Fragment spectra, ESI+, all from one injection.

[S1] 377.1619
* 83.0502, 30 <C5H7O+>
* 95.0503, 31 <C6H7O+>
* 107.0866, 30 <C8H11+>
* 109.0660, 33 <C7H9O+>
* 121.1022, 28
* 135.0816, 28
* 145.1013, 31 <C11H13+>
* 157.1020, 37 <C12H13+>
* 161.0967, 28 <C11H13O+>
* 183.1169, 28 <C14H15+ (C6H10O7 lost)>
* 211.1135, 32 <C15H15O+ (C5H10O6 lost)>
* 225.1288, 33 <C16H17O+ (C4H8O6 lost)>
* 253.1244, 28 <C17H17O2+ (C3H8O5 lost)>
* 271.1347, 43 <C17H19O3+ (C3H6O4 lost)>
* 285.1500, 32 <C18H21O3+ (C2H4O4 lost)>
* 299.1293, 34 <C18H19O4+ (C2H6O3 lost)>
* 313.1447, 48 <C19H21O4+ (CH2O2 + H2O lost)>
* 317.1405, 29 <C18H21O5+ (C2H4O2 lost)>
* 331.1563, 53 <C19H23O5+ (CH2O2 lost)>
* 341.1398, 31 <C20H21O5+ (2 H2O lost)>
* 359.1500, 58 <C20H23O6+ (H2O lost)>
* 377.1608, 100 <precursor>
Result: Ion formula C20H25O7+; adduct and structure open. Eluted at 6.5 min.

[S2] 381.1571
* 59.0504, 100 <C3H7O+>
* 69.0347, 32 <C4H5O+>
* 83.0503, 28 <C5H7O+>
* 95.0501, 36 <C6H7O+>
* 95.0866, 28 <C7H11+>
* 107.0866, 35 <C8H11+>
* 109.0658, 37 <C7H9O+>
* 119.0865, 39 <C9H11+>
* 123.0813, 32
* 131.0712, 48 <C6H11O3+>
* 133.1018, 31
* 135.0811, 27
* 173.0968, 27 <C12H13O+>
* 215.1081, 35 <C14H15O2+ (C5H10O6 lost)>
* 257.1189, 33 <C16H17O3+ (C3H8O5 lost)>
* 275.1302, 27 <C16H19O4+ (C3H6O4 lost)>
* 303.1248, 27 <C17H19O5+ (C2H6O3 lost)>
* 317.1399, 35 <C18H21O5+ (CH2O2 + H2O lost)>
* 317.1768, 34
* 335.1511, 32 <C18H23O6+ (CH2O2 lost)>
* 363.1414, 34
* 381.1518, 45
Result: Ion C19H25O8+, likely [M+H]+ of C19H24O8; structure open. Eluted at 6.5 min.

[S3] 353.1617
* 95.0865, 61 <C7H11+>
* 107.0866, 63 <C8H11+>
* 109.0658, 58 <C7H9O+>
* 119.0864, 58 <C9H11+>
* 121.1018, 52
* 123.0813, 60
* 133.1019, 53
* 135.0813, 57
* 147.0810, 55 <C10H11O+>
* 151.0763, 52 <C9H11O2+>
* 173.0970, 62 <C12H13O+ (C6H12O6 lost)>
* 187.1128, 67 <C13H15O+ (C5H10O6 lost)>
* 191.1075, 52 <C12H15O2+ (C6H10O5 lost)>
* 229.1227, 73 <C15H17O2+ (C3H8O5 lost)>
* 243.1396, 52 <C16H19O2+ (C2H6O5 lost)>
* 247.1336, 64 <C15H19O3+ (C3H6O4 lost)>
* 275.1294, 79 <C16H19O4+ (C2H6O3 lost)>
* 289.1451, 72 <C17H21O4+ (CH2O2 + H2O lost)>
* 307.1562, 74 <C17H23O5+ (CH2O2 lost)>
* 317.1405, 68 <C18H21O5+ (2 H2O lost)>
* 335.1506, 100 <C18H23O6+ (H2O lost)>
* 353.1598, 85 <precursor>
Result: Ion C18H25O7+, likely [M+H]+ of C18H24O7; structure open. Eluted at 6.5 min.

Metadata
Listed for the study as a whole: Synechococcus, environmental samples
MS platform: Q Exactive
Method: Pos mode, MS2
Project: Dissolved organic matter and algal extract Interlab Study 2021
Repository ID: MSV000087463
